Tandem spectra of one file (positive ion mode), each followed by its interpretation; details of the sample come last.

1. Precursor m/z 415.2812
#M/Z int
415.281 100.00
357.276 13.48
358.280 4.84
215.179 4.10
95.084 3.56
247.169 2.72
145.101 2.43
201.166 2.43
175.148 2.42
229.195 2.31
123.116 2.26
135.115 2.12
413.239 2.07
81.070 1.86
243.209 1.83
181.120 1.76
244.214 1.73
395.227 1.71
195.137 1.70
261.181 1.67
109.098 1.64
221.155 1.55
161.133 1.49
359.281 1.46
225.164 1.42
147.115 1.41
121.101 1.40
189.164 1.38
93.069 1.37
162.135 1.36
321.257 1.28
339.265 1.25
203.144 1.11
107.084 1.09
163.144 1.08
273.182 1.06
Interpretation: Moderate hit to ChenoDeoxyCholic acid, CC(CCC(=O)O)C1CCC2C3C(O)CC4CC(O)CCC4(C)C3CCC12C; C24H40O4 as [M+Na]+. The formula is firmer than the structure. Alternative with the same formula: Deoxycholic acid (CC(CCC(=O)O)C1CCC2C3CCC4CC(O)CCC4(C)C3CC(O)C12C). Belongs to Lipids and lipid-like molecules > Steroids and steroid derivatives. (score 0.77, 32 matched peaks). tR 5.9 min.
Peaks:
95.084 C7H11+
107.084 C8H11+
121.101 C9H13+
123.116 C9H15+
145.101 C11H13+
161.133 C12H17+
175.148 C13H19+
189.164 C14H21+
195.137 C12H19O2+
215.179 C16H23+
229.195 C17H25+
247.169 C16H23O2+
261.181 C15H26NaO2+
321.257 C24H33+
415.281 precursor

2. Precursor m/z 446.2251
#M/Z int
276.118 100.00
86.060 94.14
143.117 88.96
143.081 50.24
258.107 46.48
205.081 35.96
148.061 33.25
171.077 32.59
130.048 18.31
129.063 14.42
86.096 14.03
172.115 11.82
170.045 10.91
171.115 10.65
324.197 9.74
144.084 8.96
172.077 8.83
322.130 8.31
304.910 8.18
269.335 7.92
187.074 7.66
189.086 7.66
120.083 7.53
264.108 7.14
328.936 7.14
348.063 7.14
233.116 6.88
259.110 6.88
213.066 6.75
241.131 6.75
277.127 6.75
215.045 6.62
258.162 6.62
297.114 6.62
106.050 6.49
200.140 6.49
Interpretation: Ion C18H32N5O8+, likely [M+H]+ of C18H31N5O8; structure open. tR 1.8 min.
Candidates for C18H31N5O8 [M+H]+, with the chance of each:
CC(C)CC(NC(=O)CN)C(=O)N1CC(O)CC1C(=O)NCC(=O)NC(CO)C(=O)O (in silico): 0.07
CCC(C)C(NC(=O)CN)C(=O)N1CC(O)CC1C(=O)NCC(=O)NC(CO)C(=O)O (in silico): 0.04
none of these: 0.89
Peaks:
86.060 C4H8NO+
86.096 C5H12N+
106.050 C3H8NO3+
130.048 C5H8NO3+
143.081 C6H11N2O2+
143.117 C7H15N2O+
171.077 C7H11N2O3+
171.115 C13H15+
187.074 C12H11O2+
189.086 C7H13N2O4+
205.081 C7H13N2O5+
213.066 C12H9N2O2+
215.045 C11H7N2O3+
233.116 C14H17O3+
258.107 C10H16N3O5+
264.108 C10H18NO7+
276.118 C10H18N3O6+
277.127 C12H21O7+
324.197 C14H30NO7+

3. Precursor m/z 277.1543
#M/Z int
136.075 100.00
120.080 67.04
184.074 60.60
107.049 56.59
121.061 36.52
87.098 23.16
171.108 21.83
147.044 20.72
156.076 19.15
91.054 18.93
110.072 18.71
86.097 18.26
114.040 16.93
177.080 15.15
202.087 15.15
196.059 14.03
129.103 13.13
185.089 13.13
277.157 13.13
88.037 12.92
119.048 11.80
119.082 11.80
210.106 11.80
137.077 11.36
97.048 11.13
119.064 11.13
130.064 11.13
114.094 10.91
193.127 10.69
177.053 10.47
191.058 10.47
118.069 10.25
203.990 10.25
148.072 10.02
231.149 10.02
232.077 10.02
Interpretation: C15H21N2O3+ fits the precursor and fragments; [M+H]+ of C15H20N2O3. Structure not assigned. tR 2.6 min.
Peaks:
91.054 C7H7+
107.049 C7H7O+
119.048 C8H7O+
119.082 C4H11N2O2+
120.080 C8H10N+
121.061 C3H9N2O3+
129.103 C6H13N2O+
130.064 C9H8N+
136.075 C8H10NO+
147.044 C9H7O2+
177.053 C10H9O3+
184.074 C12H10NO+
202.087 C12H12NO2+
231.149 C14H19N2O+

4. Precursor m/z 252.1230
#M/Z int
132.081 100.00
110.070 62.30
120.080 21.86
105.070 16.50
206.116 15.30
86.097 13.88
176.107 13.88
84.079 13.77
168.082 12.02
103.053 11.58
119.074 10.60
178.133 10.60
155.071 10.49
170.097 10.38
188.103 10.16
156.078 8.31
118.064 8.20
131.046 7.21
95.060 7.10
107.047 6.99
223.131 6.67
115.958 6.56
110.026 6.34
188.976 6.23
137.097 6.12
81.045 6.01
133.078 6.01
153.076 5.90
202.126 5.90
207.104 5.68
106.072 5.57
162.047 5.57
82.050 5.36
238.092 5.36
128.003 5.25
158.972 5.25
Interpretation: Ion C13H18NO4+, likely [M+H]+ of C13H17NO4; structure open. tR 1.4 min.
Candidates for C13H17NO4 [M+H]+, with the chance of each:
2-[(2-ethoxyacetyl)amino]-3-phenylpropanoic acid, CCOCC(=O)NC(Cc1ccccc1)C(=O)O: 0.16
CC(CNC(Cc1ccccc1)C(=O)O)C(=O)O (in silico): 0.11
none of these: 0.73
Peaks:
84.079 C5H10N+
86.097 C5H12N+
103.053 C8H7+
105.070 C8H9+
118.064 C8H8N+
120.080 C8H10N+
132.081 C9H10N+
155.071 C8H11O3+
170.097 C12H12N+
176.107 C11H14NO+
206.116 C12H16NO2+

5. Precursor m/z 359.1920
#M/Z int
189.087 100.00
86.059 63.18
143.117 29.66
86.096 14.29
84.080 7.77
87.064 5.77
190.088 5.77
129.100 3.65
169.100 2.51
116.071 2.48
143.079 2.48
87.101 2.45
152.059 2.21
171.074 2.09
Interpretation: Ion C15H27N4O6+, likely [M+H]+ of C15H26N4O6; structure open. Likely class: Carboxylic acids and derivatives. tR 1.4 min.
Candidates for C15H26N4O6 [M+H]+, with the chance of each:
CC(C)CC(NC(=O)CN)C(=O)N1CC(O)CC1C(=O)NCC(=O)O (in silico): 0.10
CCC(C)C(NC(=O)CN)C(=O)N1CC(O)CC1C(=O)NCC(=O)O (in silico): 0.04
none of these: 0.86
Peaks:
84.080 C5H10N+
86.059 C4H8NO+
86.096 C5H12N+
143.117 C7H15N2O+
189.087 C7H13N2O4+

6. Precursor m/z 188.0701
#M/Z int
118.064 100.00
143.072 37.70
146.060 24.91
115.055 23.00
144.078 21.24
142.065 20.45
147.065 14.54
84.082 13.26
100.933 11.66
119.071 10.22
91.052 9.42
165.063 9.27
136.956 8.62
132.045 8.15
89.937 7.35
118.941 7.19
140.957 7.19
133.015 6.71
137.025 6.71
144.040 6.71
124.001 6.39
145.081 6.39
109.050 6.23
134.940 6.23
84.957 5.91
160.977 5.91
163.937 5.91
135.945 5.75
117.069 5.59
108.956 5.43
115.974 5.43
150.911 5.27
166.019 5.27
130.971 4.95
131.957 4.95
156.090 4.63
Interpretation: The ion is C11H10NO2+. tR 2.0 min.
Peaks:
115.055 C9H7+
117.069 C9H9+
118.064 C8H8N+
142.065 C10H8N+
146.060 C9H8NO+

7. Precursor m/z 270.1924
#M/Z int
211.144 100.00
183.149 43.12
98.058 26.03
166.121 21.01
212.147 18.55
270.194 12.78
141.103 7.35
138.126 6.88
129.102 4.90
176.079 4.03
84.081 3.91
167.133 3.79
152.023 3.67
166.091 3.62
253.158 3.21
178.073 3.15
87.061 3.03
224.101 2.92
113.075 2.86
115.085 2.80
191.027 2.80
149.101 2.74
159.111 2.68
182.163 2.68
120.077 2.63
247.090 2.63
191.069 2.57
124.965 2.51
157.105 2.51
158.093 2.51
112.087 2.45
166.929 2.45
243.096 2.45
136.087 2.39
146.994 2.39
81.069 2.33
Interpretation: Ion C12H24N5O2+, likely [M+H]+ of C12H23N5O2; structure open. Likely class: Carboxylic acids and derivatives. tR 1.7 min.
Candidates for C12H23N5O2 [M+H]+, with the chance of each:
cyclo(L-Leu-Arg), CC(C)CC1NC(=O)C(CCCNC(=N)N)NC1=O: 0.49
CCC(C)C1NC(=O)C(CCCNC(=N)N)NC1=O (in silico): 0.08
none of these: 0.43
Peaks:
129.102 C6H13N2O+
138.126 C9H16N+
166.121 C10H16NO+
183.149 C10H19N2O+
211.144 C11H19N2O2+
270.194 precursor

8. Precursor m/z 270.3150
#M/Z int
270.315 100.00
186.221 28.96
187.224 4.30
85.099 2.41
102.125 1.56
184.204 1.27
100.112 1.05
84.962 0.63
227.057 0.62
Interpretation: The ion is C18H40N+. Likely class: Organonitrogen compounds. tR 5.4 min.
Peaks:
184.204 C12H26N+
186.221 C12H28N+
270.315 precursor

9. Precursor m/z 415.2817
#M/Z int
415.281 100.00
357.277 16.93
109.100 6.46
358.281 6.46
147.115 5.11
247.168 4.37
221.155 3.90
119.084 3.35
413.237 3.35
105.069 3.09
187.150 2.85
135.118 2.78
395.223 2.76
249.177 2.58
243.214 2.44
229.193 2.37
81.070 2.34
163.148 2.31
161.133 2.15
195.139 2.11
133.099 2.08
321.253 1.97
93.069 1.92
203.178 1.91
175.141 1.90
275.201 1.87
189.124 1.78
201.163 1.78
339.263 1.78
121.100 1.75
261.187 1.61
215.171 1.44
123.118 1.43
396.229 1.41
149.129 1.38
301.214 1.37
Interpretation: The ion is C24H40NaO4+. Likely class: Steroids and steroid derivatives. tR 6.0 min.
Peaks:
81.070 C6H9+
93.069 C7H9+
105.069 C8H9+
109.100 C8H13+
119.084 C9H11+
121.100 C9H13+
147.115 C11H15+
163.148 C12H19+
189.124 C11H18NaO+
201.163 C15H21+
229.193 C17H25+
247.168 C16H23O2+
275.201 C18H27O2+
339.263 C22H36NaO+
415.281 precursor

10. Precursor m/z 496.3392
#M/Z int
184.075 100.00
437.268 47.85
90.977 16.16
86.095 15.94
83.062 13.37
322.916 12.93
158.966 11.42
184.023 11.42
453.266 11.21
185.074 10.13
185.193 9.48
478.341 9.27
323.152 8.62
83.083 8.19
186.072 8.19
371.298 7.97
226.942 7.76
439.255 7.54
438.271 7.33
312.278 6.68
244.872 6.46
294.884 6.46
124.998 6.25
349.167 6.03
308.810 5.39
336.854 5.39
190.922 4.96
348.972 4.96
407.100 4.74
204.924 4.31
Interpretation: The ion is C24H51NO7P+. Likely class: Glycerophospholipids. tR 6.1 min.
Peaks:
86.095 C5H12N+
124.998 C2H6O4P+
184.075 C12H10NO+
437.268 C21H42O7P+

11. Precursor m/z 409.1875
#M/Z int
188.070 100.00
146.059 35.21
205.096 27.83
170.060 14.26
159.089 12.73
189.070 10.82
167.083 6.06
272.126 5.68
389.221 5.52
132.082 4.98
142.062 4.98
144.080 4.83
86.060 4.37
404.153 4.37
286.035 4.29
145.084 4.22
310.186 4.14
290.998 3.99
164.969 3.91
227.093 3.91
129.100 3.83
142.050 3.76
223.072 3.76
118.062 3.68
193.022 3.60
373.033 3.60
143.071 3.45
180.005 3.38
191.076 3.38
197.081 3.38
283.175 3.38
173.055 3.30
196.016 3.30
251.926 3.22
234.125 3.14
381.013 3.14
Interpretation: Ion C22H25N4O4+, likely [M+H]+ of C22H24N4O4; structure open. tR 2.1 min.
Peaks:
86.060 C4H8NO+
144.080 C10H10N+
146.059 C9H8NO+
170.060 C11H8NO+
188.070 C11H10NO2+
189.070 C15H9+
205.096 C11H13N2O2+
272.126 C16H18NO3+

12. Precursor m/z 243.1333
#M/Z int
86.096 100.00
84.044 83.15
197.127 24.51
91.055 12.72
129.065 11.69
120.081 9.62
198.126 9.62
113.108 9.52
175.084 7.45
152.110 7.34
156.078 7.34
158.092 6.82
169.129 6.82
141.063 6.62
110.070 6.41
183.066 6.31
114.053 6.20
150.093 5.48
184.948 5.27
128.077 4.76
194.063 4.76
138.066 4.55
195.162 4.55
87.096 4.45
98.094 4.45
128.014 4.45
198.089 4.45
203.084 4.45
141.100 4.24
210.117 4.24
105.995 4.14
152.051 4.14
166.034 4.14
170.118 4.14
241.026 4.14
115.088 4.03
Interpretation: Ion C11H19N2O4+, likely [M+H]+ of C11H18N2O4; structure open. tR 2.4 min.
Candidates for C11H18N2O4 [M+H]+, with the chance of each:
CC(C)CC1NC(=O)C(CCC(=O)O)NC1=O: 0.07
3-(5-butan-2-yl-3,6-dioxopiperazin-2-yl)propanoic acid, CCC(C)C1NC(=O)C(CCC(=O)O)NC1=O: 0.04
none of these: 0.89
Peaks:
84.044 C4H6NO+
86.096 C5H12N+
91.055 C7H7+
113.108 C6H13N2+
120.081 C8H10N+
129.065 C5H9N2O2+
170.118 C9H16NO2+
175.084 C10H11N2O+
197.127 C10H17N2O2+

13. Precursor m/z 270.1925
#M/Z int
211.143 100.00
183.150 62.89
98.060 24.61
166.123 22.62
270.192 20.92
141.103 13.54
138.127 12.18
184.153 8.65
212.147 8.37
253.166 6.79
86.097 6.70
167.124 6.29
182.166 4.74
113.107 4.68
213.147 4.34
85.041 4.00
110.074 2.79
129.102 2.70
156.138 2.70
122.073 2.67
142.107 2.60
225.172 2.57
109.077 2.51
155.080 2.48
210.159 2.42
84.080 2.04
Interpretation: Ion C12H24N5O2+, likely [M+H]+ of C12H23N5O2; structure open. Likely class: Carboxylic acids and derivatives. tR 1.8 min.
Candidates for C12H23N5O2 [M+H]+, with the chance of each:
cyclo(L-Leu-Arg), CC(C)CC1NC(=O)C(CCCNC(=N)N)NC1=O: 0.44
CCC(C)C1NC(=O)C(CCCNC(=N)N)NC1=O (in silico): 0.07
none of these: 0.49
Peaks:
86.097 C5H12N+
98.060 C5H8NO+
113.107 C6H13N2+
138.127 C9H16N+
141.103 C7H13N2O+
166.123 C10H16NO+
183.150 C10H19N2O+
211.143 C11H19N2O2+
253.166 C12H21N4O2+
270.192 precursor

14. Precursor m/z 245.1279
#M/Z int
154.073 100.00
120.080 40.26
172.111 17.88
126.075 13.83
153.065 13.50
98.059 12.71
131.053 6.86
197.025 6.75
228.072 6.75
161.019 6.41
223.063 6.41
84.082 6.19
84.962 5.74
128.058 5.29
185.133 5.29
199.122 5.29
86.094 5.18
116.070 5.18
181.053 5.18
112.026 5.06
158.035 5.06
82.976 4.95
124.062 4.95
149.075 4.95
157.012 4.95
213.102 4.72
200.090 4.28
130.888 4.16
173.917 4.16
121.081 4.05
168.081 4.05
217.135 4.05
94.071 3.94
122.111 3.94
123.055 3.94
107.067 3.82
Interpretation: The ion is C14H17N2O2+. tR 2.7 min.
Peaks:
84.082 C5H10N+
98.059 C5H8NO+
116.070 C5H10NO2+
120.080 C8H10N+
153.065 C7H9N2O2+
168.081 C12H10N+
172.111 C12H14N+
199.122 C13H15N2+
213.102 C13H13N2O+

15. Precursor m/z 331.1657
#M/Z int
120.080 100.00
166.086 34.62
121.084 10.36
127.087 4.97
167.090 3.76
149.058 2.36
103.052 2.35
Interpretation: The ion is C18H23N2O4+. Likely class: Carboxylic acids and derivatives. tR 1.1 min.
Candidates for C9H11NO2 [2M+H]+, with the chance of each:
Phenylalanine, NC(Cc1ccccc1)C(=O)O: 0.30
none of these: 0.70
Peaks:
120.080 C8H10N+
127.087 C6H11N2O+
166.086 C9H12NO2+

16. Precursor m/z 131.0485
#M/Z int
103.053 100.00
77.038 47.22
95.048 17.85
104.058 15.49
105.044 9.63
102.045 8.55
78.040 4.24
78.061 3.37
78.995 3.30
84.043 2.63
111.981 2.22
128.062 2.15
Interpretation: The ion is C9H7O+. tR 1.1 min.
Peaks:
77.038 C6H5+
103.053 C8H7+

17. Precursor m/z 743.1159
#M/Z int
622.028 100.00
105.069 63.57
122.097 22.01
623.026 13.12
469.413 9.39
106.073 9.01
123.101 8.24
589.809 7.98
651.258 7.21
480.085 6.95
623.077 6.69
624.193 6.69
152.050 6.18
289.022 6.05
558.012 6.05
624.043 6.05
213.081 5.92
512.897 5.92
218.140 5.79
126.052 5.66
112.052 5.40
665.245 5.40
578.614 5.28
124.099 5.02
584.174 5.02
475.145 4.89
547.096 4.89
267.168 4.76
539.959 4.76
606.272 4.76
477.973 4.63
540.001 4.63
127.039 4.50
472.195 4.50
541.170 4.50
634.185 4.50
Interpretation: Unknown. tR 1.4 min.

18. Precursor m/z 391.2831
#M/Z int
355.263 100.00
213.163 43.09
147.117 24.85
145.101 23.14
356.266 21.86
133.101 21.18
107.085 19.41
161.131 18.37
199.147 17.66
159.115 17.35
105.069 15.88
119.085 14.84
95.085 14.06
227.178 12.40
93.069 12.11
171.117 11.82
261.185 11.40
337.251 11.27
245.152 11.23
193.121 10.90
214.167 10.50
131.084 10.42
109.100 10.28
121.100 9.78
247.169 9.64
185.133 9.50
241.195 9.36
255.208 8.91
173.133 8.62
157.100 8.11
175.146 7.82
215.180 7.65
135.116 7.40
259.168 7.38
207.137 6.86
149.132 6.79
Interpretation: Ion C24H39O4+, likely [M+H]+ of C24H38O4; structure open. Likely class: Steroids and steroid derivatives. tR 4.9 min.
Candidates, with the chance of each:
CC(CCC(=O)O)C1CCC2C3CC(=O)C4CC(O)CCC4(C)C3CCC12C as [M+H]+: 0.16
3beta,7beta-Dihydroxychol-5-en-24-oic Acid, CC(CCC(=O)O)C1CCC2C3C(O)C=C4CC(O)CCC4(C)C3CCC12C as [M+H]+: 0.06
Muricholic acid, CC(CCC(=O)O)C1CCC2C3C(O)C(O)C4CC(O)CCC4(C)C3CCC12C as [M+H-H2O]+: 0.04
12alpha-hydroxy-3-oxo-5beta-cholan-24-oate, CC(CCC(=O)O)C1CCC2C3CCC4CC(=O)CCC4(C)C3CC(O)C12C as [M+H]+: 0.04
none of these: 0.70
Peaks:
93.069 C7H9+
95.085 C7H11+
105.069 C8H9+
107.085 C8H11+
109.100 C8H13+
119.085 C9H11+
121.100 C9H13+
131.084 C10H11+
133.101 C10H13+
135.116 C10H15+
145.101 C11H13+
147.117 C11H15+
149.132 C11H17+
157.100 C12H13+
159.115 C12H15+
161.131 C12H17+
171.117 C13H15+
173.133 C13H17+
175.146 C13H19+
185.133 C14H17+
193.121 C12H17O2+
199.147 C15H19+
207.137 C13H19O2+
213.163 C16H21+
215.180 C16H23+
227.178 C17H23+
241.195 C18H25+
245.152 C16H21O2+
247.169 C16H23O2+
255.208 C19H27+
259.168 C17H23O2+
261.185 C17H25O2+
337.251 C24H33O+
355.263 C24H35O2+

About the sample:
Organism or sample type: Cutibacterium acnes
Acquired on: maXis
Study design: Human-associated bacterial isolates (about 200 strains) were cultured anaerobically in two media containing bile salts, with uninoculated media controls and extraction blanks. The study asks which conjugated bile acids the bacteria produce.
Strain: Propionibacterium acnes HL110PA3
Time: 72 h anaerobic incubation
Medium: fecal culture medium with bile salts
Material: bacterial culture
Extract: methanol
Method: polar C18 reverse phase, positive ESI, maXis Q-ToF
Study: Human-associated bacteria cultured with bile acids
